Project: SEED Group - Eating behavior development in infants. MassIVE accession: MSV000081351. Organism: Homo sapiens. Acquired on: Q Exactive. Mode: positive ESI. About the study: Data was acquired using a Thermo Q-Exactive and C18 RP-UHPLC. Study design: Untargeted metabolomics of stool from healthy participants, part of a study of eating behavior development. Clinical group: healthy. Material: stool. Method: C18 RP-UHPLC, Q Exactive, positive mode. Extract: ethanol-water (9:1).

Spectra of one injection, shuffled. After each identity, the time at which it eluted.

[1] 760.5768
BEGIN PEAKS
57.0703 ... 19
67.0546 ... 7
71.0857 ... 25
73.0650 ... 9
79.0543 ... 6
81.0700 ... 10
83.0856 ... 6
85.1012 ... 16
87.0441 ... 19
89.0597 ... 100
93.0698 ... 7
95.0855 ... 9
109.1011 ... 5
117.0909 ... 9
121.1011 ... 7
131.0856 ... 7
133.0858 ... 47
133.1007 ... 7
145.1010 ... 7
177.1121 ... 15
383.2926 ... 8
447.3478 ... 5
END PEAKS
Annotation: C38H82NO13+; most likely C38H78O13 as [M+NH4]+. No structure assigned. tR 7.6 min.
Peak formulas, by exact mass: 57.0703 = C4H9+; 67.0546 = C5H7+; 71.0857 = C5H11+; 73.0650 = C4H9O+; 79.0543 = C6H7+; 81.0700 = C6H9+; 83.0856 = C6H11+; 85.1012 = C6H13+; 87.0441 = C4H7O2+; 89.0597 = C4H9O2+; 93.0698 = C7H9+; 95.0855 = C7H11+; 109.1011 = C8H13+; 117.0909 = C6H13O2+; 121.1011 = C9H13+; 131.0856 = C10H11+; 145.1010 = C11H13+; 177.1121 = C8H17O4+
Chance of each structure for C38H78O13 [M+NH4]+: CCCCCCCCCCCCCCOCCOCCOCCOCCOCCOCCOCCOCCOCCOCCOCCOCCO 0.52; other 0.48

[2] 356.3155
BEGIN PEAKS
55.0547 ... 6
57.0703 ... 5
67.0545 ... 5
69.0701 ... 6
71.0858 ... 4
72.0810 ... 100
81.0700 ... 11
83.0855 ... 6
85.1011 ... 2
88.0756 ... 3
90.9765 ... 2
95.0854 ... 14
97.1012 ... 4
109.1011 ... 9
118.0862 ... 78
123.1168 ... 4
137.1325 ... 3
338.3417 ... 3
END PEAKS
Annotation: C21H42NO3+; most likely C21H41NO3 as [M+H]+. No structure assigned. Likely class: Carboxylic acids and derivatives. tR 7.8 min.
Peak formulas, by exact mass: 55.0547 = C4H7+; 57.0703 = C4H9+; 67.0545 = C5H7+; 69.0701 = C5H9+; 72.0810 = C4H10N+; 81.0700 = C6H9+; 83.0855 = C6H11+; 95.0854 = C7H11+; 97.1012 = C7H13+; 109.1011 = C8H13+; 118.0862 = C5H12NO2+; 123.1168 = C9H15+
Chance of each structure for C21H41NO3 [M+H]+: N-Palmitoyl valine, CCCCCCCCCCCCCCCC(=O)NC(C(=O)O)C(C)C 0.30; 2-(hexadecanoylamino)pentanoic acid, CCCCCCCCCCCCCCCC(=O)NC(CCC)C(=O)O 0.04; other 0.66

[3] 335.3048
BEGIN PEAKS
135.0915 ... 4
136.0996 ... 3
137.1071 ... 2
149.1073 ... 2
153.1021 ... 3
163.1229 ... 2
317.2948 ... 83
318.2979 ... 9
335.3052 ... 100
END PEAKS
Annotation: C21H39N2O+; most likely C21H38N2O as [M+H]+. No structure assigned. tR 8.4 min.
Peak formulas, by exact mass: 135.0915 = C8H11N2+; 153.1021 = C8H13N2O+; 317.2948 = C21H37N2+ loss of H2O; 335.3052 = C21H39N2O+ precursor

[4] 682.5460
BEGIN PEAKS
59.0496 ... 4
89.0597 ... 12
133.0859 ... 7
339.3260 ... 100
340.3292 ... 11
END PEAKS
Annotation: C36H76NO10+; most likely C36H72O10 as [M+NH4]+. No structure assigned. tR 9.1 min.
Peak formulas, by exact mass: 59.0496 = C3H7O+; 339.3260 = C22H43O2+
Chance of each structure for C36H72O10 [M+NH4]+: CCCCCCCCCCCCCCCCCCCC(=O)OCCOCCOCCOCCOCCOCCOCCOCCO (in silico) 0.20; CCCCCCCCC=CCCCCCCCCOCCOCCOCCOCCOCCOCCOCCOCCOCCO 0.04; other 0.76

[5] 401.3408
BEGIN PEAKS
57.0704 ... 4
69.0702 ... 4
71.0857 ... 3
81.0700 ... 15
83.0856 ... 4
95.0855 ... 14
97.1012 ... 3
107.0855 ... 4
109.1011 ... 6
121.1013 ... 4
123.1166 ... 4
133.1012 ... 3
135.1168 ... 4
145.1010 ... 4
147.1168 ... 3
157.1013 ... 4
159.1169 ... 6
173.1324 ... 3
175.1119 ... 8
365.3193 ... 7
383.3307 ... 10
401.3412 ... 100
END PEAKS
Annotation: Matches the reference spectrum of 7-Oxocholesterol. Formula C27H44O2, ion [M+H]+, structure C(CC(C)C)CC(C)C1CCC2C3C(=O)C=C4CC(O)CCC4(C)C3CCC12C. tR 8.6 min.
Peak formulas, by exact mass: 57.0704 = C4H9+; 69.0702 = C5H9+; 81.0700 = C6H9+; 83.0856 = C6H11+; 95.0855 = C7H11+; 107.0855 = C8H11+; 109.1011 = C8H13+; 121.1013 = C9H13+; 123.1166 = C9H15+; 135.1168 = C10H15+; 145.1010 = C11H13+; 147.1168 = C11H15+; 157.1013 = C12H13+; 159.1169 = C12H15+; 173.1324 = C13H17+; 175.1119 = C12H15O+; 365.3193 = C27H41+ loss of 2 H2O; 383.3307 = C27H43O+ loss of H2O; 401.3412 = C27H45O2+ precursor

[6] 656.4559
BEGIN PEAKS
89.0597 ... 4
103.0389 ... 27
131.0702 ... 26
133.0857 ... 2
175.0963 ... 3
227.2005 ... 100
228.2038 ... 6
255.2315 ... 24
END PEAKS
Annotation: C32H66NO12+; most likely C32H62O12 as [M+NH4]+. No structure assigned. tR 7.3 min.
Peak formulas, by exact mass: 89.0597 = C4H9O2+; 103.0389 = C4H7O3+; 131.0702 = C6H11O3+; 227.2005 = C14H27O2+; 255.2315 = C16H31O2+

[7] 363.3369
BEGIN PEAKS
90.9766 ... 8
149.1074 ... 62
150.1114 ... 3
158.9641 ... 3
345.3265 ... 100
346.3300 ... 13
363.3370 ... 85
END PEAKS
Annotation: C23H43N2O+; most likely C23H42N2O as [M+H]+. No structure assigned. tR 7.4 min.
Peak formulas, by exact mass: 149.1074 = C9H13N2+; 345.3265 = C23H41N2+ loss of H2O; 363.3370 = C23H43N2O+ precursor

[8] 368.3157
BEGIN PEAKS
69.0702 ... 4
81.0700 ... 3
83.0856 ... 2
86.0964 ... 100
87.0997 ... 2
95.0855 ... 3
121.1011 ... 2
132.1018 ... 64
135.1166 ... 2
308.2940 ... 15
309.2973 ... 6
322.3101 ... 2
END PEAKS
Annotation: [M+H]+ of FA 16:1 amide of leucine, C22H41NO3. tR 7.5 min.
Peak formulas, by exact mass: 69.0702 = C5H9+; 86.0964 = C5H12N+; 132.1018 = C6H14NO2+; 308.2940 = C20H38NO+ loss of C2H4O2

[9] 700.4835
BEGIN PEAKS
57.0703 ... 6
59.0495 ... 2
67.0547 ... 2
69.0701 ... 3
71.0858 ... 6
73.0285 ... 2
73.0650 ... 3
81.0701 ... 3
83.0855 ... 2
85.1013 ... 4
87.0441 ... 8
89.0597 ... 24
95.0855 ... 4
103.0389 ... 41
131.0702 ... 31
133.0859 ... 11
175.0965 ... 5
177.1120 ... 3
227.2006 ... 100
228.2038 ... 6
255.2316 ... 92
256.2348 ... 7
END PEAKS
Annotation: C34H70NO13+; most likely C34H66O13 as [M+NH4]+. No structure assigned. tR 7.3 min.
Peak formulas, by exact mass: 57.0703 = C4H9+; 71.0858 = C5H11+; 87.0441 = C4H7O2+; 89.0597 = C4H9O2+; 103.0389 = C4H7O3+; 131.0702 = C6H11O3+; 175.0965 = C8H15O4+; 227.2006 = C14H27O2+; 255.2316 = C16H31O2+
Chance of each structure for C34H66O13 [M+NH4]+: CCCCCCCCCCCCCC(=O)OCCOCCOCCOCCOCCOCCOCCOCCOCCOCC(=O)O (in silico) 0.15; other 0.85

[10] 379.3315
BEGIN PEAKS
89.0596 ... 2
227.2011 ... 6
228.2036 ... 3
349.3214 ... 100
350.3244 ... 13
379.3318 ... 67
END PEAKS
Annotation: Best ion formula, uncertain: C23H43N2O2+. tR 7.3 min.
Peak formulas, by exact mass: 227.2011 = C14H27O2+; 349.3214 = C22H41N2O+ loss of CH2O; 379.3318 = C23H43N2O2+ precursor

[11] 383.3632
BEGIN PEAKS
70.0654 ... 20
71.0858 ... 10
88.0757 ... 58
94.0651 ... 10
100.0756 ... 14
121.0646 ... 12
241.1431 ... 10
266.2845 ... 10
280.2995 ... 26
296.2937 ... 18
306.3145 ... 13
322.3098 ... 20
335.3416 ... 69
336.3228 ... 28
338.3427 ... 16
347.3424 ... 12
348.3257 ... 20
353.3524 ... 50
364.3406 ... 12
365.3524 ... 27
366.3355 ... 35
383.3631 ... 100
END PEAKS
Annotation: C23H47N2O2+; most likely C23H46N2O2 as [M+H]+. No structure assigned. tR 7.5 min.
Peak formulas, by exact mass: 70.0654 = C4H8N+; 71.0858 = C5H11+; 88.0757 = C4H10NO+; 94.0651 = C6H8N+; 100.0756 = C5H10NO+; 121.0646 = C8H9O+; 266.2845 = C18H36N+; 280.2995 = C19H38N+; 296.2937 = C19H38NO+ loss of C4H9NO; 306.3145 = C21H40N+ loss of C2H7NO2; 322.3098 = C21H40NO+ loss of C2H7NO; 335.3416 = C22H43N2+ loss of CH4O2; 338.3427 = C22H44NO+ loss of CH3NO; 347.3424 = C23H43N2+ loss of 2 H2O; 348.3257 = C23H42NO+ loss of H2O + NH3; 353.3524 = C22H45N2O+ loss of CH2O; 365.3524 = C23H45N2O+ loss of H2O; 366.3355 = C23H44NO2+ loss of NH3; 383.3631 = C23H47N2O2+ precursor

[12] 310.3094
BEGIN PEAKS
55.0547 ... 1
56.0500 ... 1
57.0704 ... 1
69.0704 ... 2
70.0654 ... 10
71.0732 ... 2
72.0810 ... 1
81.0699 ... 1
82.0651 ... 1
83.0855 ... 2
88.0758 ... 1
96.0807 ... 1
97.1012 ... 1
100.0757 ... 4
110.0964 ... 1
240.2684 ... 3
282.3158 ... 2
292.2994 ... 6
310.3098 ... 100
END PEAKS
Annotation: Best ion formula, uncertain: C20H40NO+. tR 9.1 min.
Peak formulas, by exact mass: 55.0547 = C4H7+; 56.0500 = C3H6N+; 57.0704 = C4H9+; 69.0704 = C5H9+; 70.0654 = C4H8N+; 72.0810 = C4H10N+; 81.0699 = C6H9+; 82.0651 = C5H8N+; 83.0855 = C6H11+; 88.0758 = C4H10NO+; 96.0807 = C6H10N+; 97.1012 = C7H13+; 100.0757 = C5H10NO+; 110.0964 = C7H12N+; 240.2684 = C16H34N+ loss of C4H6O; 282.3158 = C19H40N+ loss of CO; 292.2994 = C20H38N+ loss of H2O; 310.3098 = C20H40NO+ precursor

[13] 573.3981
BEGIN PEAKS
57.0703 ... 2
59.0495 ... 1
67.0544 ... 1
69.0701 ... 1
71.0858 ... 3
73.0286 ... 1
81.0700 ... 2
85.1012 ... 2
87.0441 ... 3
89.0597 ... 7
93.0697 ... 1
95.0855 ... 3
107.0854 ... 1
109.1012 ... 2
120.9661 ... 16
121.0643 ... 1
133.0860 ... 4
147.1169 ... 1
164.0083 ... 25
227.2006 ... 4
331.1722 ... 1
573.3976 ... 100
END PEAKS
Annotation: C29H58NaO9+; most likely C29H58O9 as [M+Na]+. No structure assigned. This ion alone may not settle the call. tR 7.7 min.
Peak formulas, by exact mass: 57.0703 = C4H9+; 59.0495 = C3H7O+; 67.0544 = C5H7+; 69.0701 = C5H9+; 71.0858 = C5H11+; 73.0286 = C3H5O2+; 81.0700 = C6H9+; 85.1012 = C6H13+; 87.0441 = C4H7O2+; 89.0597 = C4H9O2+; 93.0697 = C7H9+; 95.0855 = C7H11+; 107.0854 = C8H11+; 109.1012 = C8H13+; 227.2006 = C14H27O2+; 331.1722 = C14H28NaO7+; 573.3976 = C29H58NaO9+ precursor
